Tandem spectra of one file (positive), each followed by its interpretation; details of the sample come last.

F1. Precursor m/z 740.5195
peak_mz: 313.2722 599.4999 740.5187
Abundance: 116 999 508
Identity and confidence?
Ion formula C41H75NO8P+; adduct and structure open. Likely class: Glycerophospholipids. Estimated probability 1.00. Retention 6.4 min.
Peak assignments: 313.2722 C19H37O3+; 740.5187 C41H75NO8P+ (precursor)

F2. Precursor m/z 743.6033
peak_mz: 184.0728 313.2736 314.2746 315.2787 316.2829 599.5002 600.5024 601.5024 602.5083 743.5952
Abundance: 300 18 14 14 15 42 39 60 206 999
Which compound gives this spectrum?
Fragments are those of a sphingomyelin. Mass fits SM 37:2;O2, C42H83N2O6P, as [M+H]+. Retention 6.4 min.
Peak assignments: 184.0728 C5H15NO4P+; 313.2736 C19H37O3+; 315.2787 C21H35N2+; 316.2829 C18H38NO3+

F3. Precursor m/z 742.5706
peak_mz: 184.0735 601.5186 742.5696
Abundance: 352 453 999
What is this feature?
Level 3: PC O-34:3 | C42H80NO7P | [M+H]+. Retention 6.5 min.
Peak assignments: 184.0735 C5H15NO4P+; 601.5186 C39H69O4+; 742.5696 C42H81NO7P+ (precursor)

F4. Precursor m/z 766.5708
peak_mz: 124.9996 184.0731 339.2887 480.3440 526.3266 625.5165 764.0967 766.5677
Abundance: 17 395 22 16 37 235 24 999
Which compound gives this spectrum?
[M+H]+ of PC O-36:5, C44H80NO7P (rule-based lipid annotation). Only the total of carbons and double bonds is known. Retention 6.5 min.
Peak assignments: 124.9996 C2H6O4P+; 184.0731 C5H15NO4P+; 339.2887 C21H39O3+; 480.3440 C24H51NO6P+; 526.3266 C28H49NO6P+; 766.5677 C44H81NO7P+ (precursor)

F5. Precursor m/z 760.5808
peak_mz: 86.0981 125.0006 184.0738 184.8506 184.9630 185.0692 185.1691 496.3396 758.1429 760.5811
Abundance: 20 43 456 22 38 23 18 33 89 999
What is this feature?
Fragments are those of a phosphatidylcholine. Mass fits PC 34:1, C42H82NO8P, as [M+H]+. Retention 6.6 min.
Peak assignments: 125.0006 C2H6O4P+; 184.0738 C5H15NO4P+; 496.3396 C24H51NO7P+; 760.5811 C42H83NO8P+ (precursor)

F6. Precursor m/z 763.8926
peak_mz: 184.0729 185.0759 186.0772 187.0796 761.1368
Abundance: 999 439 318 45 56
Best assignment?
Not annotated. Retention 6.7 min.

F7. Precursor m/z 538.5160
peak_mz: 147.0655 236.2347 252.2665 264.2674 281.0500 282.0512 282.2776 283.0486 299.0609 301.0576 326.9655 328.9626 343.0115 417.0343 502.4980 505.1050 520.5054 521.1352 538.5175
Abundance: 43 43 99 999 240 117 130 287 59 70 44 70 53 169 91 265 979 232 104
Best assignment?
Lipid: Cer 18:1;O2/16:0 (C34H67NO3, [M+H]+). Retention 6.9 min.
Peak assignments: 264.2674 C18H34N+; 282.2776 C18H36NO+; 502.4980 C34H64NO+; 538.5175 C34H68NO3+ (precursor)

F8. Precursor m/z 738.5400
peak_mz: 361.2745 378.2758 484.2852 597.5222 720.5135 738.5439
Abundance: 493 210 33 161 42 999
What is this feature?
Ion C42H77NO7P+, likely [M+H]+ of C42H76NO7P; structure open. Estimated probability 0.97. Retention 6.9 min.
Peak assignments: 361.2745 C23H37O3+; 378.2758 C19H41NO4P+; 484.2852 C25H43NO6P+; 597.5222 C40H69O3+; 738.5439 C42H77NO7P+ (precursor)

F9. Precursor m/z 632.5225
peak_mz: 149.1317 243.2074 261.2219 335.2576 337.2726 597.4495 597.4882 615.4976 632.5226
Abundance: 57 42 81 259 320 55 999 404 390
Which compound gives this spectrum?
DG 18:2_18:3, C39H66O5, [M+NH4]+; diacylglycerol by its class-specific fragments. Chain lengths come from the fragments; sn-positions and double-bond positions are open. Retention 7.0 min.
Peak assignments: 149.1317 C11H17+; 261.2219 C18H29O+; 335.2576 C21H35O3+; 337.2726 C21H37O3+; 597.4882 C39H65O4+; 615.4976 C39H67O5+; 632.5226 C39H70NO5+ (precursor)

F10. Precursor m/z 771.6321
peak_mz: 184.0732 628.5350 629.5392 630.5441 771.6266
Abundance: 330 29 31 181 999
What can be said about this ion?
Level 3: SM 39:2;O2 | C44H87N2O6P | [M+H]+. Retention 7.0 min.
Peak assignments: 184.0732 C5H15NO4P+

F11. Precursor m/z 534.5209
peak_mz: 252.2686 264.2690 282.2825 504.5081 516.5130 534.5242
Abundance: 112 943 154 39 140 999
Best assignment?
Ion formula C35H68NO2+; adduct and structure open. Estimated probability 1.00. Retention 7.1 min.
Peak assignments: 252.2686 C17H34N+; 264.2690 C18H34N+; 516.5130 C35H66NO+; 534.5242 C35H68NO2+ (precursor)

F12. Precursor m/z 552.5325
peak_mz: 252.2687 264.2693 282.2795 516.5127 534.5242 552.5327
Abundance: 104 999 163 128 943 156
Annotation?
Level 3: Cer 18:1;O2/17:0 | C35H69NO3 | [M+H]+. Retention 7.1 min.
Peak assignments: 252.2687 C17H34N+; 264.2693 C18H34N+; 282.2795 C18H36NO+; 516.5127 C35H66NO+; 534.5242 C35H68NO2+; 552.5327 C35H70NO3+ (precursor)

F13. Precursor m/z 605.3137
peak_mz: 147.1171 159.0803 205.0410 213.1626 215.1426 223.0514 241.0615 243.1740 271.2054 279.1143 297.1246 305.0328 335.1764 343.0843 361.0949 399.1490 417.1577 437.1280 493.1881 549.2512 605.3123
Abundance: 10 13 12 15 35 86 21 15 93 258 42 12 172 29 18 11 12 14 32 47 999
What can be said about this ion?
Formula C33H50O6P2, ion [M+H]+. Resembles Bis (2,4-di-tert-butylphenyl) pentaerythritol diphosphite (CC(C)(C)c1cc(C(C)(C)C)ccc1OP1OCC2(CO1)COP(Oc1ccc(C(C)(C)C)cc1C(C)(C)C)OC2) but not peak for peak; possibly an isomer. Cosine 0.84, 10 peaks. Retention 7.4 min.
Peak assignments: 159.0803 C11H11O+; 213.1626 C16H21+; 215.1426 C15H19O+; 243.1740 C17H23O+; 271.2054 C19H27O+; 605.3123 C33H51O6P2+ (precursor)

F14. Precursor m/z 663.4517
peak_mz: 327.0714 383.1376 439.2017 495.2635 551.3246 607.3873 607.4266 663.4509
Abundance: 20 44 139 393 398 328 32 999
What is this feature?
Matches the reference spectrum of Tris(2,4-di-tert-butylphenyl)phosphate. Formula C42H63O4P, ion [M+H]+, structure CC(C)(C)c1ccc(OP(=O)(Oc2ccc(C(C)(C)C)cc2C(C)(C)C)Oc2ccc(C(C)(C)C)cc2C(C)(C)C)c(C(C)(C)C)c1. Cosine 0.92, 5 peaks. Retention 7.7 min.
Peak assignments: 439.2017 C26H32O4P+; 495.2635 C30H40O4P+; 607.3873 C38H56O4P+; 663.4509 C42H64O4P+ (precursor)

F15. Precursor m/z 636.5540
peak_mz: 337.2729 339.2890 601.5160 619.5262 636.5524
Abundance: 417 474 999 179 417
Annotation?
DG 18:1_18:2, C39H70O5, [M+NH4]+; diacylglycerol by its class-specific fragments. Retention 7.7 min.
Peak assignments: 337.2729 C21H37O3+; 339.2890 C21H39O3+; 601.5160 C39H69O4+; 619.5262 C39H71O5+; 636.5524 C39H74NO5+ (precursor)

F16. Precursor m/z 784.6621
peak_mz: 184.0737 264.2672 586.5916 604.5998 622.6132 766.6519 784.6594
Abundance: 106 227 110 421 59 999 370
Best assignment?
Ion C46H90NO8+, likely [M+H]+ of C46H89NO8; structure open. Likely class: Sphingolipids. Estimated probability 1.00. Retention 7.9 min.
Peak assignments: 184.0737 C9H12O4+•; 264.2672 C18H34N+; 586.5916 C40H76NO+; 604.5998 C40H78NO2+; 622.6132 C40H80NO3+; 766.6519 C46H88NO7+; 784.6594 C46H90NO8+ (precursor)

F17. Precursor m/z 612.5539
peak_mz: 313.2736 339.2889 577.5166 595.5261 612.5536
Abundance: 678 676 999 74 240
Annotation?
Head-group and chain ions give diacylglycerol: DG 16:0_18:1, C37H70O5, [M+NH4]+. Retention 8.0 min.
Peak assignments: 313.2736 C19H37O3+; 339.2889 C21H39O3+; 577.5166 C37H69O4+; 595.5261 C37H71O5+; 612.5536 C37H74NO5+ (precursor)

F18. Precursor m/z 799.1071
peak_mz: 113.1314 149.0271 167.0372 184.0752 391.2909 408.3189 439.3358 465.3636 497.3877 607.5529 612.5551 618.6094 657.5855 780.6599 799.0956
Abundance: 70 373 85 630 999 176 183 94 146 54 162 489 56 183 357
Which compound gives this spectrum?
Unknown. Retention 8.0 min.

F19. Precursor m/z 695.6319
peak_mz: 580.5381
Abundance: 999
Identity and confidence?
Unknown. Retention 8.0 min.

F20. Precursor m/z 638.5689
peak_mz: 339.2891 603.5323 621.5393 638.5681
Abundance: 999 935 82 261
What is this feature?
[M+NH4]+ of DG 18:1_18:1, C39H72O5 (rule-based lipid annotation). Double-bond positions are not determined. Retention 8.1 min.
Peak assignments: 339.2891 C21H39O3+; 603.5323 C39H71O4+; 638.5681 C39H76NO5+ (precursor)

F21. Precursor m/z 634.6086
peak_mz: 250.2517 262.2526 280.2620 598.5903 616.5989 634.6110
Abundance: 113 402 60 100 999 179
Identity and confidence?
Ion C41H80NO3+, likely [M+H]+ of C41H79NO3; structure open. Estimated probability 0.99. Retention 8.3 min.
Peak assignments: 250.2517 C17H32N+; 262.2526 C18H32N+; 280.2620 C18H34NO+; 598.5903 C41H76NO+; 616.5989 C41H78NO2+; 634.6110 C41H80NO3+ (precursor)

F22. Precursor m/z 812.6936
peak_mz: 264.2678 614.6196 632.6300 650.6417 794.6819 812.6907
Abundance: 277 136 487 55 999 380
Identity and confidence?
Ion C48H94NO8+, likely [M+H]+ of C48H93NO8; structure open. Estimated probability 1.00. Retention 8.4 min.
Peak assignments: 264.2678 C18H34N+; 614.6196 C42H80NO+; 632.6300 C42H82NO2+; 650.6417 C42H84NO3+; 794.6819 C48H92NO7+; 812.6907 C48H94NO8+ (precursor)

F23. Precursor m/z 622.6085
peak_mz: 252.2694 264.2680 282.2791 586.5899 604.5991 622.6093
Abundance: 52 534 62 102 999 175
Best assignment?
[M+H]+ of Cer 18:1;O2/22:0, C40H79NO3 (rule-based lipid annotation). Double-bond positions are not determined. Retention 8.5 min.
Peak assignments: 252.2694 C17H34N+; 264.2680 C18H34N+; 282.2791 C18H36NO+; 586.5899 C40H76NO+; 604.5991 C40H78NO2+; 622.6093 C40H80NO3+ (precursor)

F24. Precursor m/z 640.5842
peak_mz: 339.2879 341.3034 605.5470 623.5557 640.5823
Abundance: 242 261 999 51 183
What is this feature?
DG 18:0_18:1, C39H74O5, [M+NH4]+; diacylglycerol by its class-specific fragments. Retention 8.5 min.
Peak assignments: 339.2879 C21H39O3+; 341.3034 C21H41O3+; 605.5470 C39H73O4+; 640.5823 C39H78NO5+ (precursor)

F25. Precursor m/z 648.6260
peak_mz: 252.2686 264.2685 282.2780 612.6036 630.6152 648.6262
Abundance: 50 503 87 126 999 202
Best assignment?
ceramide; Cer 18:1;O2/24:1; C42H81NO3; [M+H]+. Retention 8.5 min.
Peak assignments: 252.2686 C17H34N+; 264.2685 C18H34N+; 282.2780 C18H36NO+; 630.6152 C42H80NO2+; 648.6262 C42H82NO3+ (precursor)

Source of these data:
Organism: Homo sapiens
Clinical group: control
Material: plasma
Study: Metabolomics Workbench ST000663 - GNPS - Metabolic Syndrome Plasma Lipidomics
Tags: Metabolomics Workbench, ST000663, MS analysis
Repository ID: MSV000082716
